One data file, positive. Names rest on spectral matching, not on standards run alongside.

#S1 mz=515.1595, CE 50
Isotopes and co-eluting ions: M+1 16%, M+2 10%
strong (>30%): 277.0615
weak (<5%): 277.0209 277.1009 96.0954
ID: Composition C16H36KN4O8S2+; not identified further. Another ion of the same compound would help confirm this. RT = 580 s

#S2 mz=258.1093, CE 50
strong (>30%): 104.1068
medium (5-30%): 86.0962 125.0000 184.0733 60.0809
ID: C8H21NO6P, seen as [M]+. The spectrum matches Glycero-3-phosphocholine, C[N+](C)(C)CCOP(=O)(O)OCC(O)CO (MSI level 2). Belongs to Lipids and lipid-like molecules / Glycerophospholipids. RT = 581 s.
Annotated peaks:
- 184.0733 = C5H15NO4P+ (C3H6O2 lost)
- 125.0000 = C2H6O4P+ (C6H15NO2 lost)
- 104.1068 = C5H14NO+ (C3H7O5P lost)
- 86.0962 = C5H12N+ (C3H9O6P lost)
- 60.0809 = C3H10N+ (C5H11O6P lost)

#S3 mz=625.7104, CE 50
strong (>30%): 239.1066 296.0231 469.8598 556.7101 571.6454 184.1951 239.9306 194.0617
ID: Unassigned. RT = 581 s

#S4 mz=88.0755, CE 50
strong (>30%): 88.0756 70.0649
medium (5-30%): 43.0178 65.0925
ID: Composition C4H10NO+; not identified further. Possibly formed in the source. RT = 582 s.
Annotated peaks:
- 88.0756 = C4H10NO+ (precursor)
- 70.0649 = C4H8N+ (H2O lost)
- 43.0178 = C2H3O+ (C2H7N lost)

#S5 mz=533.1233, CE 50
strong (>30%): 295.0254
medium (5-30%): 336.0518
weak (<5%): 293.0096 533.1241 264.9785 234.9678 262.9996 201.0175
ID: No annotation. RT = 582 s

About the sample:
MS platform: Thermo Orbitrap Exploris 240
Run type: pooled QC
Sample: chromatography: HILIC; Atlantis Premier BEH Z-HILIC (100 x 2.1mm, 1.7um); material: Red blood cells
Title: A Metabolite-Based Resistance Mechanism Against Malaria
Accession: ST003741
